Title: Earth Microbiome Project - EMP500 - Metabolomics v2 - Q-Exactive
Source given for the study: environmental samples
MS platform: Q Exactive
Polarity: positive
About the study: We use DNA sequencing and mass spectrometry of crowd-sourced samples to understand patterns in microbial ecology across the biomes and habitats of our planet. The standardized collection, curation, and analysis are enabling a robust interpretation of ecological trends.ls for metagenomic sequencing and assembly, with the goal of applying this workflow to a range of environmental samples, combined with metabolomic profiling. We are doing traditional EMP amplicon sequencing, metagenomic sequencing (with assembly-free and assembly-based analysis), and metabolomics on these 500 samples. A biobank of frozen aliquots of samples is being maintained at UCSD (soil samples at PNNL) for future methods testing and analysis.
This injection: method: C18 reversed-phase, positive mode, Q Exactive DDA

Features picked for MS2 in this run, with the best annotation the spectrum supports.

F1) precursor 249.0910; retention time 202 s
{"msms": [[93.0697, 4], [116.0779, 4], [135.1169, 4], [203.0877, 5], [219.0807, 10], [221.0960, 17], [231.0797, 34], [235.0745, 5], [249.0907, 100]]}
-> The ion is C17H13O2+. Confidence 1.00.
Peaks:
- 219.0807 = C16H11O+ (CH2O lost)
- 221.0960 = C16H13O+ (CO lost)
- 231.0797 = C17H11O+ (H2O lost)
- 235.0745 = C16H11O2+ (CH2 lost)
- 249.0907 = C17H13O2+ (precursor)

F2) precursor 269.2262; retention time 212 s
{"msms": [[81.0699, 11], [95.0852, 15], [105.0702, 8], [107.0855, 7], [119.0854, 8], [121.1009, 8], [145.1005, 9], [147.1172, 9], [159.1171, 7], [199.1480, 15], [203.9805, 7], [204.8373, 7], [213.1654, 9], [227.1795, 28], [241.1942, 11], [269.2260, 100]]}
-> The ion is C20H29+. Confidence 1.00.
Chance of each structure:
- Methandriol, CC12CCC(O)CC1=CCC1C2CCC2(C)C1CCC2(C)O as [M+H-2H2O]+, p=23%
- Kaurenal, C=C1CC23CCC4C(C)(C=O)CCCC4(C)C2CCC1C3 as [M+H-H2O]+, p=5%
- something else, p=72%
Peaks:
- 81.0699 = C6H9+
- 95.0852 = C7H11+
- 105.0702 = C8H9+
- 107.0855 = C8H11+
- 119.0854 = C9H11+
- 121.1009 = C9H13+
- 145.1005 = C11H13+
- 147.1172 = C11H15+
- 159.1171 = C12H15+
- 199.1480 = C15H19+ (C5H10 lost)
- 227.1795 = C17H23+ (C3H6 lost)
- 241.1942 = C18H25+ (C2H4 lost)
- 269.2260 = C20H29+ (precursor)

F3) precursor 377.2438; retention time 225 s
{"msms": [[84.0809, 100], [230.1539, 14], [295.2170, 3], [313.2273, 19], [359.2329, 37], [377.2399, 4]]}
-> Ion formula probably C21H33N2O4+. Confidence 0.76.
Peaks:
- 84.0809 = C5H10N+
- 230.1539 = C15H20NO+
- 313.2273 = C20H29N2O+ (CH2O2 + H2O lost)
- 359.2329 = C21H31N2O3+ (H2O lost)
- 377.2399 = C21H33N2O4+ (precursor)

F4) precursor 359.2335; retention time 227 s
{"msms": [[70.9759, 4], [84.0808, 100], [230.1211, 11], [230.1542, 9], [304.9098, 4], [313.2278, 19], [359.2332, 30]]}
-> The ion is C21H31N2O3+. Confidence 0.98.
Peaks:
- 84.0808 = C5H10N+
- 230.1542 = C15H20NO+
- 313.2278 = C20H29N2O+ (CH2O2 lost)
- 359.2332 = C21H31N2O3+ (precursor)

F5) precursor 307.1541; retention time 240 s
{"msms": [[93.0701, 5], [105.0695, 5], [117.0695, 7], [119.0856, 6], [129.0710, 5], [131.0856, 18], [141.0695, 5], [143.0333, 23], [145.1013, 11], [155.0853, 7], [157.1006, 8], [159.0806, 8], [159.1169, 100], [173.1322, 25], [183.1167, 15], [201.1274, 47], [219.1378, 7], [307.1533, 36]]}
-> The ion is C17H23O5+. Confidence 0.99.
Peaks:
- 93.0701 = C7H9+
- 105.0695 = C8H9+
- 117.0695 = C9H9+
- 119.0856 = C9H11+
- 131.0856 = C10H11+
- 141.0695 = C11H9+
- 143.0333 = C6H7O4+
- 145.1013 = C11H13+
- 155.0853 = C12H11+
- 157.1006 = C12H13+
- 159.0806 = C11H11O+
- 159.1169 = C12H15+
- 173.1322 = C13H17+
- 183.1167 = C14H15+
- 201.1274 = C14H17O+
- 219.1378 = C14H19O2+ (C3H4O3 lost)
- 307.1533 = C17H23O5+ (precursor)

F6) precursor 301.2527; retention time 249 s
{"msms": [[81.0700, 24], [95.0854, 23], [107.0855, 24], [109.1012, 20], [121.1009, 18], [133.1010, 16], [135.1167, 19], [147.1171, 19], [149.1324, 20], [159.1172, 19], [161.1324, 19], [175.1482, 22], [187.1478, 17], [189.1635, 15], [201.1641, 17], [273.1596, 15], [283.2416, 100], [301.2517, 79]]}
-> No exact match. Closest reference: 22R-hydroxycholesterol (LMST01010086), CC(C)CCC(O)C(C)C1CCC2C3CC=C4CC(O)CCC4(C)C3CCC12C ([M+H-H2O]+ 385.3465), shifted by -84.0939 (-C6H12). That gives C21H33O+. The formula is firmer than the structure.
Peaks:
- 81.0700 = C6H9+
- 95.0854 = C7H11+
- 107.0855 = C8H11+
- 109.1012 = C8H13+
- 121.1009 = C9H13+
- 133.1010 = C10H13+
- 135.1167 = C10H15+
- 147.1171 = C11H15+
- 149.1324 = C11H17+
- 159.1172 = C12H15+
- 161.1324 = C12H17+
- 175.1482 = C13H19+
- 187.1478 = C14H19+
- 189.1635 = C14H21+
- 201.1641 = C15H21+
- 283.2416 = C21H31+ (H2O lost)
- 301.2517 = C21H33O+ (precursor)

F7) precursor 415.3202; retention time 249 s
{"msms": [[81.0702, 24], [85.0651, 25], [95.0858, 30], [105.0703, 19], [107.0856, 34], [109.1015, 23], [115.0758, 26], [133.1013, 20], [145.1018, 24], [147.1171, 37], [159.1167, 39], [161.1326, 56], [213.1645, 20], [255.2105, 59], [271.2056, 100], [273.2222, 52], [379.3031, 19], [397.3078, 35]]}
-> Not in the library, but it fragments like 24-oxocholesterol (LMST01010133) (CC(C)C(=O)CCC(C)C1CCC2C3CC=C4CC(O)CCC4(C)C3CCC12C) offset by +13.9793 = +O -H2. That gives C27H42O3 ([M+H]+). The scaffold is a hypothesis.
Peaks:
- 81.0702 = C6H9+
- 85.0651 = C5H9O+
- 95.0858 = C7H11+
- 105.0703 = C8H9+
- 107.0856 = C8H11+
- 109.1015 = C8H13+
- 133.1013 = C10H13+
- 145.1018 = C11H13+
- 147.1171 = C11H15+
- 159.1167 = C12H15+
- 161.1326 = C12H17+
- 213.1645 = C16H21+
- 255.2105 = C19H27+
- 271.2056 = C19H27O+
- 273.2222 = C19H29O+

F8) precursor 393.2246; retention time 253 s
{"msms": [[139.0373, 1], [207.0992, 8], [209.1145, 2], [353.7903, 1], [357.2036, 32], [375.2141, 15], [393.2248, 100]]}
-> Likely formula C20H34O6 ([M+Na]+, ion C20H34NaO6+). Likely class: Fatty Acyls. Confidence 0.99.
Peaks:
- 207.0992 = C10H16NaO3+
- 209.1145 = C10H18NaO3+
- 375.2141 = C20H32NaO5+ (H2O lost)
- 393.2248 = C20H34NaO6+ (precursor)

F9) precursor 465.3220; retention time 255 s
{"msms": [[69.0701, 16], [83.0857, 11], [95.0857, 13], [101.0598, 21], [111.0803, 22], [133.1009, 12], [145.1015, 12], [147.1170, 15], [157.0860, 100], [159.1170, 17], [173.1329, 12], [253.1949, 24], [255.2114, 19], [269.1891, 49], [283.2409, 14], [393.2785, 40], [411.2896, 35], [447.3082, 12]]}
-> The ion is C27H45O6+. Confidence 0.95.
Peaks:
- 69.0701 = C5H9+
- 83.0857 = C6H11+
- 95.0857 = C7H11+
- 101.0598 = C5H9O2+
- 111.0803 = C7H11O+
- 133.1009 = C10H13+
- 145.1015 = C11H13+
- 147.1170 = C11H15+
- 157.0860 = C8H13O3+
- 159.1170 = C12H15+
- 173.1329 = C13H17+
- 253.1949 = C19H25+
- 255.2114 = C19H27+
- 283.2409 = C21H31+
- 393.2785 = C27H37O2+ (H8O4 lost)
- 411.2896 = C27H39O3+ (3 H2O lost)

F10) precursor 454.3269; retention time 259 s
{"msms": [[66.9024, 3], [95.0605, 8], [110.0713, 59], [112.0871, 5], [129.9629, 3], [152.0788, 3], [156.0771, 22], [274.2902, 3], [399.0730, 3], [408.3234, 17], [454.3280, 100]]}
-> Likely formula C24H43N3O5 ([M+H]+, ion C24H44N3O5+). Confidence 0.72.
Peaks:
- 95.0605 = C5H7N2+
- 110.0713 = C5H8N3+
- 112.0871 = C5H10N3+
- 156.0771 = C6H10N3O2+
- 408.3234 = C23H42N3O3+ (CH2O2 lost)
- 454.3280 = C24H44N3O5+ (precursor)

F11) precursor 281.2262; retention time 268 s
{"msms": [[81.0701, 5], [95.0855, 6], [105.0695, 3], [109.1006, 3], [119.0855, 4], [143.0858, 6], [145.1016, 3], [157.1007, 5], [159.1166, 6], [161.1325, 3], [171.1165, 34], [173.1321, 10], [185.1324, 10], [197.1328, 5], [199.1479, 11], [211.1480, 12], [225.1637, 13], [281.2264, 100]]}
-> The ion is C21H29+. Confidence 1.00.
Peaks:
- 81.0701 = C6H9+
- 95.0855 = C7H11+
- 105.0695 = C8H9+
- 109.1006 = C8H13+
- 119.0855 = C9H11+
- 143.0858 = C11H11+
- 145.1016 = C11H13+
- 157.1007 = C12H13+
- 159.1166 = C12H15+
- 161.1325 = C12H17+
- 171.1165 = C13H15+
- 173.1321 = C13H17+
- 185.1324 = C14H17+ (C7H12 lost)
- 197.1328 = C15H17+ (C6H12 lost)
- 199.1479 = C15H19+ (C6H10 lost)
- 211.1480 = C16H19+ (C5H10 lost)
- 225.1637 = C17H21+ (C4H8 lost)
- 281.2264 = C21H29+ (precursor)

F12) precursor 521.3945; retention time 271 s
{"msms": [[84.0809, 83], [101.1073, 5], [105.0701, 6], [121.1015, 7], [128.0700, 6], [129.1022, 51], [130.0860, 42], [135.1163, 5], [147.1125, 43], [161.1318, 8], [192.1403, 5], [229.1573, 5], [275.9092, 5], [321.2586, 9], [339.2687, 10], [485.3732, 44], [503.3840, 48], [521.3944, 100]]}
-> Likely formula C30H52N2O5 ([M+H]+, ion C30H53N2O5+). Confidence 0.95.
Peaks:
- 84.0809 = C5H10N+
- 101.1073 = C5H13N2+
- 105.0701 = C8H9+
- 121.1015 = C9H13+
- 128.0700 = C6H10NO2+
- 129.1022 = C6H13N2O+
- 130.0860 = C6H12NO2+
- 135.1163 = C10H15+
- 147.1125 = C6H15N2O2+
- 161.1318 = C12H17+
- 485.3732 = C30H49N2O3+ (2 H2O lost)
- 503.3840 = C30H51N2O4+ (H2O lost)
- 521.3944 = C30H53N2O5+ (precursor)

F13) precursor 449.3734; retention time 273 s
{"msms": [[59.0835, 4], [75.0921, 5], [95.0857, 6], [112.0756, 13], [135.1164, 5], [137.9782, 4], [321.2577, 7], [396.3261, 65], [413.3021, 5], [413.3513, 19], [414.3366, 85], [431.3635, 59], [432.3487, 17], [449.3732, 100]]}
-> Likely formula C27H48N2O3 ([M+H]+, ion C27H49N2O3+). Confidence 0.91.
Chance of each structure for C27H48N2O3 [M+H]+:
- CC(CCC(=O)NCCCN)C1CCC2C3CCC4CC(O)CCC4(C)C3CC(O)C12C (in silico), p=10%
- CC(CCC(=O)NCCCN)C1CCC2C3C(O)CC4CCCCC4(C)C3CC(O)C12C (in silico), p=9%
- something else, p=81%
Peaks:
- 75.0921 = C3H11N2+
- 95.0857 = C7H11+
- 112.0756 = C6H10NO+
- 135.1164 = C10H15+
- 321.2577 = C24H33+
- 396.3261 = C27H42NO+ (2 H2O + NH3 lost)
- 413.3513 = C27H45N2O+ (2 H2O lost)
- 414.3366 = C27H44NO2+ (H2O + NH3 lost)
- 431.3635 = C27H47N2O2+ (H2O lost)
- 449.3732 = C27H49N2O3+ (precursor)

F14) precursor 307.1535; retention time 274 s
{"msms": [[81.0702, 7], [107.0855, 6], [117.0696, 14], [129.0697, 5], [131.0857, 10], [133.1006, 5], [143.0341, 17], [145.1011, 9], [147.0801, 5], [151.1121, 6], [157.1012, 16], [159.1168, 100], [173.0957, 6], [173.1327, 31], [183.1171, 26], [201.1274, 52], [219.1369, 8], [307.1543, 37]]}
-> The ion is C17H23O5+. Confidence 0.99.
Peaks:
- 81.0702 = C6H9+
- 107.0855 = C8H11+
- 117.0696 = C9H9+
- 129.0697 = C10H9+
- 131.0857 = C10H11+
- 133.1006 = C10H13+
- 143.0341 = C6H7O4+
- 145.1011 = C11H13+
- 147.0801 = C10H11O+
- 151.1121 = C10H15O+
- 157.1012 = C12H13+
- 159.1168 = C12H15+
- 173.0957 = C12H13O+
- 173.1327 = C13H17+
- 183.1171 = C14H15+
- 201.1274 = C14H17O+
- 219.1369 = C14H19O2+ (C3H4O3 lost)
- 307.1543 = C17H23O5+ (precursor)

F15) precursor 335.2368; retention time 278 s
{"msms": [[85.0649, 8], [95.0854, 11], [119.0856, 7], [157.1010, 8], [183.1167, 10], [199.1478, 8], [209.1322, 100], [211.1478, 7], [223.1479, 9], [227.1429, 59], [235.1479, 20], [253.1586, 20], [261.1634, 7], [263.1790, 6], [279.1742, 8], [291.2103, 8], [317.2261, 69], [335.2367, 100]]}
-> Ion formula probably C24H31O+. Confidence 0.85.
Peaks:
- 85.0649 = C5H9O+
- 95.0854 = C7H11+
- 119.0856 = C9H11+
- 157.1010 = C12H13+
- 183.1167 = C14H15+
- 199.1478 = C15H19+
- 209.1322 = C16H17+
- 211.1478 = C16H19+
- 223.1479 = C17H19+
- 227.1429 = C16H19O+
- 235.1479 = C18H19+
- 253.1586 = C18H21O+ (C6H10 lost)
- 261.1634 = C20H21+ (C4H10O lost)
- 263.1790 = C20H23+ (C4H8O lost)
- 279.1742 = C20H23O+ (C4H8 lost)
- 291.2103 = C22H27+ (C2H4O lost)
- 317.2261 = C24H29+ (H2O lost)
- 335.2367 = C24H31O+ (precursor)

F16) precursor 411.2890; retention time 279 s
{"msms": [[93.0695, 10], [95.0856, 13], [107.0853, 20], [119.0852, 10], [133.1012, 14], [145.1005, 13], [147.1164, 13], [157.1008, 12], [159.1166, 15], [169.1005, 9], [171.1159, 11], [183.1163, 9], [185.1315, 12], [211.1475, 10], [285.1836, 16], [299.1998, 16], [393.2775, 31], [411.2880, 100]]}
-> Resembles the [M+H-H2O]+ spectrum of 9-acetyl-17-hydroxy-10,14-dimethyl-20-oxahexacyclo[11.9.0.0<2,10>.0<4,9>.0<14, 19>.0<19,21>]docosane (CC(=O)C12CCCCC1CC1C3CC4OC45CC(O)CCC5(C)C3CCC12C, m/z 369.2788); the precursor differs by +C2H2O. Ion formula C27H39O3+. The scaffold is a hypothesis.
Peaks:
- 93.0695 = C7H9+
- 95.0856 = C7H11+
- 107.0853 = C8H11+
- 119.0852 = C9H11+
- 133.1012 = C10H13+
- 145.1005 = C11H13+
- 147.1164 = C11H15+
- 157.1008 = C12H13+
- 159.1166 = C12H15+
- 169.1005 = C13H13+
- 171.1159 = C13H15+
- 183.1163 = C14H15+
- 185.1315 = C14H17+
- 211.1475 = C16H19+
- 393.2775 = C27H37O2+ (H2O lost)
- 411.2880 = C27H39O3+ (precursor)

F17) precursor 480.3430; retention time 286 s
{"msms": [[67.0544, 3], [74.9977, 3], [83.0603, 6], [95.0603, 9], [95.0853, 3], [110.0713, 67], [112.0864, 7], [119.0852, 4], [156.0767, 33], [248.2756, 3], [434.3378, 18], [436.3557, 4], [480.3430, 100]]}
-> Likely formula C26H45N3O5 ([M+H]+, ion C26H46N3O5+). Likely class: Carboxylic acids and derivatives. Confidence 0.97.
Chance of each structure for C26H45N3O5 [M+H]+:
- O=C(O)CCCCCCCCCCCCCCCCCCC(=O)NC(Cc1cnc[nH]1)C(=O)O (in silico), p=23%
- something else, p=77%
Peaks:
- 67.0544 = C5H7+
- 83.0603 = C4H7N2+
- 95.0603 = C5H7N2+
- 95.0853 = C7H11+
- 110.0713 = C5H8N3+
- 112.0864 = C5H10N3+
- 119.0852 = C9H11+
- 156.0767 = C6H10N3O2+
- 434.3378 = C25H44N3O3+ (CH2O2 lost)
- 480.3430 = C26H46N3O5+ (precursor)

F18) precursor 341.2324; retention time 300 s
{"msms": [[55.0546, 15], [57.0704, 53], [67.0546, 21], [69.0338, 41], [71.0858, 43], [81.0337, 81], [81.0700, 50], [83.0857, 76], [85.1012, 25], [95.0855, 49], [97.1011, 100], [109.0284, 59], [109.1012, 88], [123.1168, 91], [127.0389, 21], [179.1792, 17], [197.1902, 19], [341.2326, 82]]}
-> The ion is C19H33O5+. This ion alone may not settle the call. Confidence 0.94.
Peaks:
- 55.0546 = C4H7+
- 57.0704 = C4H9+
- 67.0546 = C5H7+
- 69.0338 = C4H5O+
- 71.0858 = C5H11+
- 81.0337 = C5H5O+
- 81.0700 = C6H9+
- 83.0857 = C6H11+
- 85.1012 = C6H13+
- 95.0855 = C7H11+
- 97.1011 = C7H13+
- 109.0284 = C6H5O2+
- 109.1012 = C8H13+
- 123.1168 = C9H15+
- 127.0389 = C6H7O3+
- 179.1792 = C13H23+
- 197.1902 = C13H25O+
- 341.2326 = C19H33O5+ (precursor)

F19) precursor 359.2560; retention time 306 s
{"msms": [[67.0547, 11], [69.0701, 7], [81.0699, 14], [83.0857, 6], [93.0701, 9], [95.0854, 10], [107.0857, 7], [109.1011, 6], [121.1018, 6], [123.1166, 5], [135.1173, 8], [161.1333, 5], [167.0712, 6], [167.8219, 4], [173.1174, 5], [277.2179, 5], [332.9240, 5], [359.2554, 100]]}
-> The ion is C21H36NaO3+. This ion alone may not settle the call. Confidence 0.90.
Peaks:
- 67.0547 = C5H7+
- 69.0701 = C5H9+
- 81.0699 = C6H9+
- 83.0857 = C6H11+
- 93.0701 = C7H9+
- 95.0854 = C7H11+
- 107.0857 = C8H11+
- 109.1011 = C8H13+
- 121.1018 = C9H13+
- 123.1166 = C9H15+
- 135.1173 = C10H15+
- 161.1333 = C12H17+
- 173.1174 = C9H17O3+
- 359.2554 = C21H36NaO3+ (precursor)

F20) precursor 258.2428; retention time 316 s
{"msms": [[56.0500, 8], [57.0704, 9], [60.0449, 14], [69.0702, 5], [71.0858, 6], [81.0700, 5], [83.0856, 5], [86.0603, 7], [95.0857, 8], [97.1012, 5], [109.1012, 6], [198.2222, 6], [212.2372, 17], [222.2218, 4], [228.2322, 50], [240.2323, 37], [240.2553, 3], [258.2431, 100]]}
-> The ion is C15H32NO2+. Confidence 1.00.
Peaks:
- 56.0500 = C3H6N+
- 57.0704 = C4H9+
- 60.0449 = C2H6NO+
- 69.0702 = C5H9+
- 71.0858 = C5H11+
- 81.0700 = C6H9+
- 83.0856 = C6H11+
- 86.0603 = C4H8NO+
- 95.0857 = C7H11+
- 97.1012 = C7H13+
- 109.1012 = C8H13+
- 198.2222 = C13H28N+ (C2H4O2 lost)
- 212.2372 = C14H30N+ (CH2O2 lost)
- 222.2218 = C15H28N+ (2 H2O lost)
- 228.2322 = C14H30NO+ (CH2O lost)
- 240.2323 = C15H30NO+ (H2O lost)
- 258.2431 = C15H32NO2+ (precursor)

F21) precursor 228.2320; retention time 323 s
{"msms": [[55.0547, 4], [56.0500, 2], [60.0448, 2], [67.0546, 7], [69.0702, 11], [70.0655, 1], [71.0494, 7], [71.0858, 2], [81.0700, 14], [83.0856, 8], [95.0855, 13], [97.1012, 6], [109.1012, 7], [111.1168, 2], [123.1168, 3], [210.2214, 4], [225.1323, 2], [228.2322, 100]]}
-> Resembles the [M+H]+ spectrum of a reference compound (CCCCCCCCCCCCCC(=O)CN, m/z 242.2478); the precursor differs by -CH2. Likely C14H29NO, observed as [M+H]+. Suggests one CH2 fewer (demethylated form or lower homolog). The scaffold is a hypothesis.
Peaks:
- 55.0547 = C4H7+
- 56.0500 = C3H6N+
- 60.0448 = C2H6NO+
- 67.0546 = C5H7+
- 69.0702 = C5H9+
- 70.0655 = C4H8N+
- 71.0494 = C4H7O+
- 71.0858 = C5H11+
- 81.0700 = C6H9+
- 83.0856 = C6H11+
- 95.0855 = C7H11+
- 97.1012 = C7H13+
- 109.1012 = C8H13+
- 111.1168 = C8H15+
- 123.1168 = C9H15+
- 210.2214 = C14H28N+ (H2O lost)
- 228.2322 = C14H30NO+ (precursor)

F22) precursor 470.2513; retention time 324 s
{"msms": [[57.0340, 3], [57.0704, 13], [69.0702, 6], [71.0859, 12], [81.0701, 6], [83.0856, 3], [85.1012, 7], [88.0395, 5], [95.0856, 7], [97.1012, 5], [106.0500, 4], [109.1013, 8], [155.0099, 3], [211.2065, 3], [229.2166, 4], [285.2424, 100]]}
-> The ion is C20H41NO9P+. Confidence 1.00.
Peaks:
- 57.0704 = C4H9+
- 69.0702 = C5H9+
- 71.0859 = C5H11+
- 81.0701 = C6H9+
- 85.1012 = C6H13+
- 88.0395 = C3H6NO2+
- 95.0856 = C7H11+
- 97.1012 = C7H13+
- 109.1013 = C8H13+
- 229.2166 = C14H29O2+
- 285.2424 = C17H33O3+

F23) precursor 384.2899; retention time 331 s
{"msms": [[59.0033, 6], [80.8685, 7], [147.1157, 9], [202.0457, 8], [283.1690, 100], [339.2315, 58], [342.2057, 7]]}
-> The ion is C25H38NO2+. Likely class: Benzene and substituted derivatives. Confidence 0.97.
Peaks:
- 283.1690 = C19H23O2+
- 339.2315 = C23H31O2+ (C2H7N lost)

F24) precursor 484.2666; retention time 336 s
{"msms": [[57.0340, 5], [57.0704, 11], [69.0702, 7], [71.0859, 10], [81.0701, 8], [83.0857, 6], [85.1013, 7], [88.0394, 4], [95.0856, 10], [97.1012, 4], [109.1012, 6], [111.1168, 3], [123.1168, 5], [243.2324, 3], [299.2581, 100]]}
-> The ion is C21H43NO9P+. Likely class: Glycerophospholipids. Confidence 1.00.
Peaks:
- 57.0340 = C3H5O+
- 57.0704 = C4H9+
- 69.0702 = C5H9+
- 71.0859 = C5H11+
- 81.0701 = C6H9+
- 83.0857 = C6H11+
- 85.1013 = C6H13+
- 88.0394 = C3H6NO2+
- 95.0856 = C7H11+
- 97.1012 = C7H13+
- 109.1012 = C8H13+
- 123.1168 = C9H15+
- 299.2581 = C18H35O3+

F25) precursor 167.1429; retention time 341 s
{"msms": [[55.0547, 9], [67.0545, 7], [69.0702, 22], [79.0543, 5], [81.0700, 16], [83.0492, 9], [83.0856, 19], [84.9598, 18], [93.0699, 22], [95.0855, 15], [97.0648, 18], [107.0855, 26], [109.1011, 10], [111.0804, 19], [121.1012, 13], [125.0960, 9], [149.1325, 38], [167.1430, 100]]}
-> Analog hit: Citronellic acid | CC(C)=CCCC(C)CC(=O)O | [M+H-H2O]+ | delta +14.0157 | +CH2. That gives C11H19O+. Probably one more CH2 (methylated form or homolog); the site is not known. The link is tentative.
Peaks:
- 55.0547 = C4H7+
- 67.0545 = C5H7+
- 69.0702 = C5H9+ (C6H10O lost)
- 79.0543 = C6H7+ (C5H12O lost)
- 81.0700 = C6H9+ (C5H10O lost)
- 83.0492 = C5H7O+ (C6H12 lost)
- 83.0856 = C6H11+ (C5H8O lost)
- 93.0699 = C7H9+ (C4H10O lost)
- 95.0855 = C7H11+ (C4H8O lost)
- 97.0648 = C6H9O+ (C5H10 lost)
- 107.0855 = C8H11+ (C3H8O lost)
- 109.1011 = C8H13+ (C3H6O lost)
- 111.0804 = C7H11O+ (C4H8 lost)
- 121.1012 = C9H13+ (C2H6O lost)
- 125.0960 = C8H13O+ (C3H6 lost)
- 149.1325 = C11H17+ (H2O lost)
- 167.1430 = C11H19O+ (precursor)

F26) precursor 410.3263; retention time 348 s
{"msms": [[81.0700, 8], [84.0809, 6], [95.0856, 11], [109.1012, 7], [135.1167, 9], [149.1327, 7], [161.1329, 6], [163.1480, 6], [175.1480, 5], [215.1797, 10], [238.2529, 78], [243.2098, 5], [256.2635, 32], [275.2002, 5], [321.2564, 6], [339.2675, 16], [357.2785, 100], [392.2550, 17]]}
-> The ion is C24H44NO4+. Likely class: Steroids and steroid derivatives. Confidence 1.00.
Peaks:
- 81.0700 = C6H9+
- 95.0856 = C7H11+
- 109.1012 = C8H13+
- 135.1167 = C10H15+
- 149.1327 = C11H17+
- 161.1329 = C12H17+
- 163.1480 = C12H19+
- 175.1480 = C13H19+
- 215.1797 = C16H23+
- 238.2529 = C16H32N+
- 256.2635 = C16H34NO+
- 321.2564 = C24H33+ (H11NO4 lost)
- 339.2675 = C24H35O+ (H9NO3 lost)
- 357.2785 = C24H37O2+ (2 H2O + NH3 lost)

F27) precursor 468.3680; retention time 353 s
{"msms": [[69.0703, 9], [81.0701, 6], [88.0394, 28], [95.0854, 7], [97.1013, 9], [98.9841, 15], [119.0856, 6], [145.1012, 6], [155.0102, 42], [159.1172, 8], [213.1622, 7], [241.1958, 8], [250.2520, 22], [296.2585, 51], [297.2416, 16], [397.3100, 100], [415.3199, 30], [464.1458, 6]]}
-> The ion is C27H50NO5+. Likely class: Steroids and steroid derivatives. Confidence 1.00.
Peaks:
- 69.0703 = C5H9+
- 81.0701 = C6H9+
- 95.0854 = C7H11+
- 97.1013 = C7H13+
- 119.0856 = C9H11+
- 145.1012 = C11H13+
- 159.1172 = C12H15+
- 241.1958 = C18H25+
- 250.2520 = C17H32N+
- 296.2585 = C18H34NO2+
- 297.2416 = C18H33O3+
- 397.3100 = C27H41O2+ (H9NO3 lost)
- 415.3199 = C27H43O3+ (2 H2O + NH3 lost)

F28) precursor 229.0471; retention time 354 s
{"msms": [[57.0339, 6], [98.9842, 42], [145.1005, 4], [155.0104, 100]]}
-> The ion is C6H14O7P+. Confidence 0.97.
Peaks:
- 57.0339 = C3H5O+
- 98.9842 = H4O4P+
- 155.0104 = C3H8O5P+ (C3H6O2 lost)

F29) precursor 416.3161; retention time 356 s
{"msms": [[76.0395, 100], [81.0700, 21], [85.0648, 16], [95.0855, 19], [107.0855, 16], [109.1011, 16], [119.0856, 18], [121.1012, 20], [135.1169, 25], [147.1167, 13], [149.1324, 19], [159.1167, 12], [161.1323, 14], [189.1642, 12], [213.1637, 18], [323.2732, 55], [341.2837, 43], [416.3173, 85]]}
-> Neutral formula C26H43NO4 ([M+H-H2O]+); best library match Glycolithocholic acid, SMILES C1CC2C(CCC3(C)C(C(C)CCC(=O)NCC(=O)O)CCC23)C2(C)CCC(O)CC12.
Peaks:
- 76.0395 = C2H6NO2+
- 81.0700 = C6H9+
- 85.0648 = C5H9O+
- 95.0855 = C7H11+
- 107.0855 = C8H11+
- 109.1011 = C8H13+
- 119.0856 = C9H11+
- 121.1012 = C9H13+
- 135.1169 = C10H15+
- 147.1167 = C11H15+
- 149.1324 = C11H17+
- 159.1167 = C12H15+
- 161.1323 = C12H17+
- 213.1637 = C16H21+
- 323.2732 = C24H35+ (C2H7NO3 lost)
- 341.2837 = C24H37O+ (C2H5NO2 lost)
- 416.3173 = C26H42NO3+ (precursor)
